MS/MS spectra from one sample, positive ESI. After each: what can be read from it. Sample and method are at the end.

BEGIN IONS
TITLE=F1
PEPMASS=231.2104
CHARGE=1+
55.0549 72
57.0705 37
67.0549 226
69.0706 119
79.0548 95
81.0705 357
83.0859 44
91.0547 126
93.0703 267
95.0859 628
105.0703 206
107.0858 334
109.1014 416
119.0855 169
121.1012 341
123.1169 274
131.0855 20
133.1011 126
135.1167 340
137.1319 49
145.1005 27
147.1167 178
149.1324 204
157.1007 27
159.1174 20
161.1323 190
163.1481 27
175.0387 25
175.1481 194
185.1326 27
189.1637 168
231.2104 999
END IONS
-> The ion is C17H27+. CE 27.5.
Chance of each structure for C17H28O [M+H-H2O]+: OC1(C2CCC3CCCCC3C2)C2CCCCC21: 0.11; 8-(cyclohepten-1-yl)spiro[4.5]decan-8-ol, OC1(C2=CCCCCC2)CCC2(CCCC2)CC1: 0.05; di(cycloocten-1-yl)methanol, OC(C1=CCCCCCC1)C1=CCCCCCC1: 0.04; not listed: 0.80
Assigned peaks: m/z 231.2104 precursor; m/z 189.1637 C14H21+; m/z 175.1481 C13H19+; m/z 163.1481 C12H19+; m/z 161.1323 C12H17+; m/z 149.1324 C11H17+; m/z 147.1167 C11H15+; m/z 145.1005 C11H13+; m/z 137.1319 C10H17+; m/z 135.1167 C10H15+; m/z 133.1011 C10H13+; m/z 123.1169 C9H15+; m/z 121.1012 C9H13+; m/z 119.0855 C9H11+; m/z 109.1014 C8H13+; m/z 107.0858 C8H11+; m/z 105.0703 C8H9+; m/z 95.0859 C7H11+; m/z 93.0703 C7H9+; m/z 91.0547 C7H7+; m/z 83.0859 C6H11+; m/z 81.0705 C6H9+; m/z 79.0548 C6H7+; m/z 69.0706 C5H9+; m/z 67.0549 C5H7+; m/z 57.0705 C4H9+; m/z 55.0549 C4H7+

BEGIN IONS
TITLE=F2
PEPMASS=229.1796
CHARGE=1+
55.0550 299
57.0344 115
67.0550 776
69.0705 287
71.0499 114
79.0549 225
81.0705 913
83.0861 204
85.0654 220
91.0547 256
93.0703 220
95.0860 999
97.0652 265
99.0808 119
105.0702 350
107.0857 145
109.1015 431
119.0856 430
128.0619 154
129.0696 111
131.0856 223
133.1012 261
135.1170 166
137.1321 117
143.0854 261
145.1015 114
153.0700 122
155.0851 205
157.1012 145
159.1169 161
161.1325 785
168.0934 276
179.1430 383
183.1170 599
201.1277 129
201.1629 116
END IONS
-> Likely formula C13H24O3 ([M+H]+, ion C13H25O3+). CE 27.5.
Assigned peaks: m/z 179.1430 C12H19O+; m/z 161.1325 C12H17+; m/z 159.1169 C12H15+; m/z 145.1015 C11H13+; m/z 137.1321 C10H17+; m/z 135.1170 C10H15+; m/z 133.1012 C10H13+; m/z 131.0856 C10H11+; m/z 119.0856 C9H11+; m/z 109.1015 C8H13+; m/z 107.0857 C8H11+; m/z 105.0702 C8H9+; m/z 99.0808 C6H11O+; m/z 97.0652 C6H9O+; m/z 95.0860 C7H11+; m/z 93.0703 C7H9+; m/z 91.0547 C7H7+; m/z 85.0654 C5H9O+; m/z 83.0861 C6H11+; m/z 81.0705 C6H9+; m/z 79.0549 C6H7+; m/z 71.0499 C4H7O+; m/z 69.0705 C5H9+; m/z 67.0550 C5H7+; m/z 57.0344 C3H5O+; m/z 55.0550 C4H7+

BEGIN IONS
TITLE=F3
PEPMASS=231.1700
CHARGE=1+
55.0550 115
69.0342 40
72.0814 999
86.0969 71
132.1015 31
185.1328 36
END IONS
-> Likely formula C11H22N2O3 ([M+H]+, ion C11H23N2O3+). Likely class: Carboxylic acids and derivatives. CE 27.5.
Chance of each structure for C11H22N2O3 [M+H]+: Valylleucine, CC(C)CC(NC(=O)C(N)C(C)C)C(=O)O: 0.08; ValylIsoleucine, CCC(C)C(NC(=O)C(N)C(C)C)C(=O)O: 0.05; not listed: 0.87
Assigned peaks: m/z 86.0969 C5H12N+; m/z 72.0814 C4H10N+; m/z 69.0342 C4H5O+; m/z 55.0550 C4H7+

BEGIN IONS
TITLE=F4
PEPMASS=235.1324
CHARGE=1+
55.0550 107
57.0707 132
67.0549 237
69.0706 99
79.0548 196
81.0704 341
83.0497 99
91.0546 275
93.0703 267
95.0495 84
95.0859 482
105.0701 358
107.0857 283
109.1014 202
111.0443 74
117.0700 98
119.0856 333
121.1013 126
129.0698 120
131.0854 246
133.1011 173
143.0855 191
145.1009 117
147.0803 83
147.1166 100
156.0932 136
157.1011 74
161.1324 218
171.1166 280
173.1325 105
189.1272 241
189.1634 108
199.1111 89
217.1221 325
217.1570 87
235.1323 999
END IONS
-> The ion is C14H19O3+. CE 27.5.
Assigned peaks: m/z 235.1323 precursor; m/z 217.1221 C14H17O2+; m/z 199.1111 C14H15O+; m/z 189.1272 C13H17O+; m/z 173.1325 C13H17+; m/z 171.1166 C13H15+; m/z 161.1324 C12H17+; m/z 157.1011 C12H13+; m/z 156.0932 C12H12+•; m/z 147.1166 C11H15+; m/z 147.0803 C10H11O+; m/z 145.1009 C11H13+; m/z 143.0855 C11H11+; m/z 133.1011 C10H13+; m/z 131.0854 C10H11+; m/z 129.0698 C10H9+; m/z 121.1013 C9H13+; m/z 119.0856 C9H11+; m/z 117.0700 C9H9+; m/z 111.0443 C6H7O2+; m/z 109.1014 C8H13+; m/z 107.0857 C8H11+; m/z 105.0701 C8H9+; m/z 95.0859 C7H11+; m/z 95.0495 C6H7O+; m/z 93.0703 C7H9+; m/z 91.0546 C7H7+; m/z 83.0497 C5H7O+; m/z 81.0704 C6H9+; m/z 79.0548 C6H7+; m/z 69.0706 C5H9+; m/z 67.0549 C5H7+; m/z 57.0707 C4H9+; m/z 55.0550 C4H7+

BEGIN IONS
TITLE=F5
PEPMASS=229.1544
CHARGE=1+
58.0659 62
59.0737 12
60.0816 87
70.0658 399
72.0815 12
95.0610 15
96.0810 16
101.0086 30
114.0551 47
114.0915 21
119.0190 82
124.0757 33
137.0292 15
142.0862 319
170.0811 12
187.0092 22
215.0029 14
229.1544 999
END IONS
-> The ion is C11H21N2O3+. Likely class: Carboxylic acids and derivatives. CE 27.5.
Chance of each structure for C11H20N2O3 [M]+: Tmap, CC(C(=O)N1CCCC1C(=O)[O-])[N+](C)(C)C: 0.30; not listed: 0.70
Assigned peaks: m/z 229.1544 precursor; m/z 142.0862 C7H12NO2+; m/z 124.0757 C7H10NO+; m/z 114.0915 C6H12NO+; m/z 114.0551 C5H8NO2+; m/z 96.0810 C6H10N+; m/z 70.0658 C4H8N+; m/z 60.0816 C3H10N+; m/z 58.0659 C3H8N+

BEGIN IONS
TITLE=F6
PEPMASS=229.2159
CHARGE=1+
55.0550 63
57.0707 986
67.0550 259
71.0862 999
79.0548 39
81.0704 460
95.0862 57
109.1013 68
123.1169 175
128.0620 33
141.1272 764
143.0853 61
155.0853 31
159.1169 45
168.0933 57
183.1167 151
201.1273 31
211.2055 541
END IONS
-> Likely formula C14H28O2 ([M+H]+, ion C14H29O2+). CE 27.5.
Assigned peaks: m/z 211.2055 C14H27O+; m/z 141.1272 C9H17O+; m/z 123.1169 C9H15+; m/z 109.1013 C8H13+; m/z 95.0862 C7H11+; m/z 81.0704 C6H9+; m/z 71.0862 C5H11+; m/z 67.0550 C5H7+; m/z 57.0707 C4H9+; m/z 55.0550 C4H7+

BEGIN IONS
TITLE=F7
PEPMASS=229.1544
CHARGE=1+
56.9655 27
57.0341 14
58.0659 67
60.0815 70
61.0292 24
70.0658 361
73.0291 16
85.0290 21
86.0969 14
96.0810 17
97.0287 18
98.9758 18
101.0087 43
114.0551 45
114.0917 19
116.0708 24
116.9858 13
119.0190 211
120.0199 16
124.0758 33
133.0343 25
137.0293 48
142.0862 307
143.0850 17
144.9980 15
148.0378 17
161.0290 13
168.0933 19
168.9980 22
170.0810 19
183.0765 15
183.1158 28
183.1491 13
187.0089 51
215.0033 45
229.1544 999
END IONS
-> The ion is C11H21N2O3+. CE 27.5.
Chance of each structure for C11H20N2O3 [M]+: Tmap, CC(C(=O)N1CCCC1C(=O)[O-])[N+](C)(C)C: 0.30; not listed: 0.70
Assigned peaks: m/z 229.1544 precursor; m/z 170.0810 C8H12NO3+; m/z 142.0862 C7H12NO2+; m/z 124.0758 C7H10NO+; m/z 116.0708 C5H10NO2+; m/z 114.0917 C6H12NO+; m/z 114.0551 C5H8NO2+; m/z 97.0287 C5H5O2+; m/z 96.0810 C6H10N+; m/z 85.0290 C4H5O2+; m/z 73.0291 C3H5O2+; m/z 70.0658 C4H8N+; m/z 61.0292 C2H5O2+; m/z 60.0815 C3H10N+; m/z 58.0659 C3H8N+

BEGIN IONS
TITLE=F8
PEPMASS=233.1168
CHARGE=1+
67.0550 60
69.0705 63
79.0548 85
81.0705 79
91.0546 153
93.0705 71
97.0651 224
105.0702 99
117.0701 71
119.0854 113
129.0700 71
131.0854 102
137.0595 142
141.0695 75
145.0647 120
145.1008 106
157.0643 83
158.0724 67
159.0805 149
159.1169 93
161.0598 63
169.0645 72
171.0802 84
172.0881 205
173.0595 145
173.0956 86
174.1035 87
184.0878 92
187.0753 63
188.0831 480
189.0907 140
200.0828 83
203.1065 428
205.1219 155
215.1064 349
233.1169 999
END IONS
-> The ion is C14H17O3+. CE 27.5.
Assigned peaks: m/z 233.1169 precursor; m/z 215.1064 C14H15O2+; m/z 205.1219 C13H17O2+; m/z 203.1065 C13H15O2+; m/z 200.0828 C13H12O2+•; m/z 189.0907 C12H13O2+; m/z 188.0831 C12H12O2+•; m/z 187.0753 C12H11O2+; m/z 184.0878 C13H12O+•; m/z 174.1035 C12H14O+•; m/z 173.0956 C12H13O+; m/z 173.0595 C11H9O2+; m/z 172.0881 C12H12O+•; m/z 171.0802 C12H11O+; m/z 169.0645 C12H9O+; m/z 161.0598 C10H9O2+; m/z 159.1169 C12H15+; m/z 159.0805 C11H11O+; m/z 158.0724 C11H10O+•; m/z 157.0643 C11H9O+; m/z 145.1008 C11H13+; m/z 145.0647 C10H9O+; m/z 141.0695 C11H9+; m/z 137.0595 C8H9O2+; m/z 131.0854 C10H11+; m/z 129.0700 C10H9+; m/z 119.0854 C9H11+; m/z 117.0701 C9H9+; m/z 105.0702 C8H9+; m/z 97.0651 C6H9O+; m/z 93.0705 C7H9+; m/z 91.0546 C7H7+; m/z 81.0705 C6H9+; m/z 79.0548 C6H7+; m/z 69.0705 C5H9+; m/z 67.0550 C5H7+

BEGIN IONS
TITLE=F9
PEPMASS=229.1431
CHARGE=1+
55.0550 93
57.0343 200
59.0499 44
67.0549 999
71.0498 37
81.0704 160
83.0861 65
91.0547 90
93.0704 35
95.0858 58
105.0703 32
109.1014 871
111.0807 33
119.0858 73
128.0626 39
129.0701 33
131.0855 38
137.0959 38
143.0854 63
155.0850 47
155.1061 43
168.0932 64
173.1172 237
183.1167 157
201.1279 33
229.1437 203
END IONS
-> Likely formula C12H20O4 ([M+H]+, ion C12H21O4+). CE 27.5.
Assigned peaks: m/z 229.1437 precursor; m/z 173.1172 C9H17O3+; m/z 155.1061 C9H15O2+; m/z 143.0854 C11H11+; m/z 119.0858 C9H11+; m/z 109.1014 C8H13+; m/z 95.0858 C7H11+; m/z 91.0547 C7H7+; m/z 83.0861 C6H11+; m/z 81.0704 C6H9+; m/z 67.0549 C5H7+; m/z 59.0499 C3H7O+; m/z 57.0343 C3H5O+; m/z 55.0550 C4H7+

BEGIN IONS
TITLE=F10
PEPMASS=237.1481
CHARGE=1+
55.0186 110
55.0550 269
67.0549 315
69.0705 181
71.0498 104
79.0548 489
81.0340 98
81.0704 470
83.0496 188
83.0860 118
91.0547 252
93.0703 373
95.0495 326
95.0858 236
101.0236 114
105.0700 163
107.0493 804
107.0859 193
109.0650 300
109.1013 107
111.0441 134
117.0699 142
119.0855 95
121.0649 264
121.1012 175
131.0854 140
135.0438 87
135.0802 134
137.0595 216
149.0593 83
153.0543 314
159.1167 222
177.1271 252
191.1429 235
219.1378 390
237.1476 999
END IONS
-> The ion is C14H21O3+. CE 27.5.
Assigned peaks: m/z 237.1476 precursor; m/z 219.1378 C14H19O2+; m/z 191.1429 C13H19O+; m/z 177.1271 C12H17O+; m/z 159.1167 C12H15+; m/z 153.0543 C8H9O3+; m/z 149.0593 C9H9O2+; m/z 137.0595 C8H9O2+; m/z 135.0802 C9H11O+; m/z 135.0438 C8H7O2+; m/z 131.0854 C10H11+; m/z 121.1012 C9H13+; m/z 121.0649 C8H9O+; m/z 119.0855 C9H11+; m/z 117.0699 C9H9+; m/z 111.0441 C6H7O2+; m/z 109.1013 C8H13+; m/z 109.0650 C7H9O+; m/z 107.0859 C8H11+; m/z 107.0493 C7H7O+; m/z 105.0700 C8H9+; m/z 101.0236 C4H5O3+; m/z 95.0858 C7H11+; m/z 95.0495 C6H7O+; m/z 93.0703 C7H9+; m/z 91.0547 C7H7+; m/z 83.0860 C6H11+; m/z 83.0496 C5H7O+; m/z 81.0704 C6H9+; m/z 81.0340 C5H5O+; m/z 79.0548 C6H7+; m/z 71.0498 C4H7O+; m/z 69.0705 C5H9+; m/z 67.0549 C5H7+; m/z 55.0550 C4H7+; m/z 55.0186 C3H3O+

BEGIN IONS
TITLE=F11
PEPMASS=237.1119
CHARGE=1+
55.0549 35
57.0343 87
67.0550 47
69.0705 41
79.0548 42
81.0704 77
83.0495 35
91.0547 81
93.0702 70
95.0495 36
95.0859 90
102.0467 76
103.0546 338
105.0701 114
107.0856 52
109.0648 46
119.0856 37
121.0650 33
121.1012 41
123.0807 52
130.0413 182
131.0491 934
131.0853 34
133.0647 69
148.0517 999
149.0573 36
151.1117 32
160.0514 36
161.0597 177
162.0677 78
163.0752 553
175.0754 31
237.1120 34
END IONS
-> The ion is C13H17O4+. CE 27.5.
Assigned peaks: m/z 237.1120 precursor; m/z 163.0752 C10H11O2+; m/z 161.0597 C10H9O2+; m/z 148.0517 C9H8O2+•; m/z 133.0647 C9H9O+; m/z 131.0491 C9H7O+; m/z 130.0413 C9H6O+•; m/z 123.0807 C8H11O+; m/z 121.1012 C9H13+; m/z 109.0648 C7H9O+; m/z 107.0856 C8H11+; m/z 105.0701 C8H9+; m/z 103.0546 C8H7+; m/z 95.0859 C7H11+; m/z 93.0702 C7H9+; m/z 91.0547 C7H7+; m/z 81.0704 C6H9+; m/z 79.0548 C6H7+; m/z 69.0705 C5H9+; m/z 67.0550 C5H7+; m/z 57.0343 C3H5O+

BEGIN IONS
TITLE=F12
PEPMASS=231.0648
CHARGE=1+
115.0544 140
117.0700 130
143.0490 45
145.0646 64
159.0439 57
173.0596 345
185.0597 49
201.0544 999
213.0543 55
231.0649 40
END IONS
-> The ion is C13H11O4+. CE 27.5.
Assigned peaks: m/z 231.0649 precursor; m/z 213.0543 C13H9O3+; m/z 201.0544 C12H9O3+; m/z 185.0597 C12H9O2+; m/z 173.0596 C11H9O2+; m/z 159.0439 C10H7O2+; m/z 145.0646 C10H9O+; m/z 143.0490 C10H7O+; m/z 117.0700 C9H9+; m/z 115.0544 C9H7+

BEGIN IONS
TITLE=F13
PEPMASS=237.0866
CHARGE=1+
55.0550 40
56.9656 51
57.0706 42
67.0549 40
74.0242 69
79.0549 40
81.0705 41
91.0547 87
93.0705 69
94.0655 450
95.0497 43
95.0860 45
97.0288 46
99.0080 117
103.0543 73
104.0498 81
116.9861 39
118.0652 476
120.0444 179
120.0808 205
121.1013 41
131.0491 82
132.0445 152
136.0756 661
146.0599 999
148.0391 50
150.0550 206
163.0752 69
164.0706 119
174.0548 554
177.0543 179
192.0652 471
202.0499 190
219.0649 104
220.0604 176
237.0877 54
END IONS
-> Tentative: Formylkynurenine (C11H12N2O4, [M+H]+), NC(CC(=O)c1ccccc1NC=O)C(=O)O, or a close isomer. (Organic oxygen compounds > Organooxygen compounds). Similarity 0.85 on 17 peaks. CE 27.5.
Assigned peaks: m/z 237.0877 precursor; m/z 220.0604 C11H10NO4+; m/z 202.0499 C11H8NO3+; m/z 192.0652 C10H10NO3+; m/z 174.0548 C10H8NO2+; m/z 164.0706 C9H10NO2+; m/z 150.0550 C8H8NO2+; m/z 148.0391 C8H6NO2+; m/z 146.0599 C9H8NO+; m/z 136.0756 C8H10NO+; m/z 132.0445 C8H6NO+; m/z 120.0444 C7H6NO+; m/z 118.0652 C8H8N+; m/z 104.0498 C7H6N+; m/z 99.0080 C4H3O3+; m/z 94.0655 C6H8N+; m/z 91.0547 C7H7+; m/z 74.0242 C2H4NO2+

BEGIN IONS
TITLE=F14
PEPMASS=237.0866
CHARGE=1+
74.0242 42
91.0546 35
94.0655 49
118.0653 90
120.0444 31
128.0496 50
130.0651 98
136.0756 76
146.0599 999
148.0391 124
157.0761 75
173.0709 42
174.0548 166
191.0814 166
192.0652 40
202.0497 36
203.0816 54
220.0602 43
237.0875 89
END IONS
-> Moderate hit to Formylkynurenine, C(C(=O)c1ccccc1NC=O)C(N)C(=O)O; C11H12N2O4 as [M+H]+. The formula is firmer than the structure. (Organooxygen compounds). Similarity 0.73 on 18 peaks. CE 27.5.
Assigned peaks: m/z 237.0875 precursor; m/z 220.0602 C11H10NO4+; m/z 202.0497 C11H8NO3+; m/z 192.0652 C10H10NO3+; m/z 191.0814 C10H11N2O2+; m/z 174.0548 C10H8NO2+; m/z 148.0391 C8H6NO2+; m/z 146.0599 C9H8NO+; m/z 136.0756 C8H10NO+; m/z 130.0651 C9H8N+; m/z 120.0444 C7H6NO+; m/z 118.0653 C8H8N+; m/z 94.0655 C6H8N+; m/z 91.0546 C7H7+; m/z 74.0242 C2H4NO2+

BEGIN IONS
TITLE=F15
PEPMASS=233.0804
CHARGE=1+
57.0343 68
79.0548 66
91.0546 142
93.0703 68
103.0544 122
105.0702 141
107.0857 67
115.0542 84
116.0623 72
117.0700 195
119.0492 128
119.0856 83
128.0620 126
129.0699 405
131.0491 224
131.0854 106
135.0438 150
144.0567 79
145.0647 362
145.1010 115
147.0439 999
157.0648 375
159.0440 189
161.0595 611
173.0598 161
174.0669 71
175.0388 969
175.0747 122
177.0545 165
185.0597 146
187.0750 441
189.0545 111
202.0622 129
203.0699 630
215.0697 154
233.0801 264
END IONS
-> The ion is C13H13O4+. CE 27.5.
Assigned peaks: m/z 233.0801 precursor; m/z 215.0697 C13H11O3+; m/z 203.0699 C12H11O3+; m/z 202.0622 C12H10O3+•; m/z 189.0545 C11H9O3+; m/z 187.0750 C12H11O2+; m/z 185.0597 C12H9O2+; m/z 177.0545 C10H9O3+; m/z 175.0747 C11H11O2+; m/z 175.0388 C10H7O3+; m/z 173.0598 C11H9O2+; m/z 161.0595 C10H9O2+; m/z 159.0440 C10H7O2+; m/z 157.0648 C11H9O+; m/z 147.0439 C9H7O2+; m/z 145.1010 C11H13+; m/z 145.0647 C10H9O+; m/z 135.0438 C8H7O2+; m/z 131.0854 C10H11+; m/z 131.0491 C9H7O+; m/z 129.0699 C10H9+; m/z 128.0620 C10H8+•; m/z 119.0856 C9H11+; m/z 119.0492 C8H7O+; m/z 117.0700 C9H9+; m/z 115.0542 C9H7+; m/z 105.0702 C8H9+; m/z 103.0544 C8H7+; m/z 93.0703 C7H9+; m/z 91.0546 C7H7+; m/z 79.0548 C6H7+; m/z 57.0343 C3H5O+

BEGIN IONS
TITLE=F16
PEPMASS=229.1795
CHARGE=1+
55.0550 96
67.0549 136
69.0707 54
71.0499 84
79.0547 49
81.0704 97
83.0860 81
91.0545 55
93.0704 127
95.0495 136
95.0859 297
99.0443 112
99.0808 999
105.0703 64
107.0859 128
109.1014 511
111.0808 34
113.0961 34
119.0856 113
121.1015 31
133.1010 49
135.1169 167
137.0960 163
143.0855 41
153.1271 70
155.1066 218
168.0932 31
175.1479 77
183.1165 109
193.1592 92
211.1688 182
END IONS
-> The ion is C13H25O3+. CE 27.5.
Assigned peaks: m/z 211.1688 C13H23O2+; m/z 193.1592 C13H21O+; m/z 175.1479 C13H19+; m/z 155.1066 C9H15O2+; m/z 153.1271 C10H17O+; m/z 135.1169 C10H15+; m/z 133.1010 C10H13+; m/z 119.0856 C9H11+; m/z 109.1014 C8H13+; m/z 107.0859 C8H11+; m/z 105.0703 C8H9+; m/z 99.0808 C6H11O+; m/z 99.0443 C5H7O2+; m/z 95.0859 C7H11+; m/z 95.0495 C6H7O+; m/z 93.0704 C7H9+; m/z 91.0545 C7H7+; m/z 83.0860 C6H11+; m/z 81.0704 C6H9+; m/z 79.0547 C6H7+; m/z 71.0499 C4H7O+; m/z 69.0707 C5H9+; m/z 67.0549 C5H7+; m/z 55.0550 C4H7+

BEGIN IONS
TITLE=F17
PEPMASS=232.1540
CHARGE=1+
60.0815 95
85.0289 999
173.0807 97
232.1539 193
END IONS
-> C11H22NO4, seen as [M]+: CAR 4:0. Compound class: acylcarnitine. CE 27.5.
Assigned peaks: m/z 232.1539 precursor; m/z 173.0807 C8H13O4+; m/z 85.0289 C4H5O2+; m/z 60.0815 C3H10N+

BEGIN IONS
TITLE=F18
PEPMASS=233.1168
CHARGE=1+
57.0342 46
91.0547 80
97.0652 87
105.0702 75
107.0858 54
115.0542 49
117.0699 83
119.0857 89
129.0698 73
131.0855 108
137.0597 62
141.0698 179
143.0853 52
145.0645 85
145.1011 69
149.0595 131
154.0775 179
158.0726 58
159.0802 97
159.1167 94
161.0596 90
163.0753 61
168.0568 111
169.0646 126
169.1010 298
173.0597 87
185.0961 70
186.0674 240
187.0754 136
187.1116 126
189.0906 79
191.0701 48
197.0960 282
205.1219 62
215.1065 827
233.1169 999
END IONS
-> The ion is C14H17O3+. CE 27.5.
Assigned peaks: m/z 233.1169 precursor; m/z 215.1065 C14H15O2+; m/z 205.1219 C13H17O2+; m/z 197.0960 C14H13O+; m/z 191.0701 C11H11O3+; m/z 189.0906 C12H13O2+; m/z 187.1116 C13H15O+; m/z 187.0754 C12H11O2+; m/z 186.0674 C12H10O2+•; m/z 185.0961 C13H13O+; m/z 173.0597 C11H9O2+; m/z 169.1010 C13H13+; m/z 169.0646 C12H9O+; m/z 168.0568 C12H8O+•; m/z 163.0753 C10H11O2+; m/z 161.0596 C10H9O2+; m/z 159.1167 C12H15+; m/z 159.0802 C11H11O+; m/z 154.0775 C12H10+•; m/z 149.0595 C9H9O2+; m/z 145.1011 C11H13+; m/z 145.0645 C10H9O+; m/z 143.0853 C11H11+; m/z 141.0698 C11H9+; m/z 137.0597 C8H9O2+; m/z 131.0855 C10H11+; m/z 129.0698 C10H9+; m/z 119.0857 C9H11+; m/z 117.0699 C9H9+; m/z 115.0542 C9H7+; m/z 107.0858 C8H11+; m/z 105.0702 C8H9+; m/z 97.0652 C6H9O+; m/z 91.0547 C7H7+; m/z 57.0342 C3H5O+

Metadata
Source given for the study: Catalpa ovata
Acquired on: Q Exactive
Dataset: Reference metabolome of Catalpa ovata, several tissues, redundant spectra removed
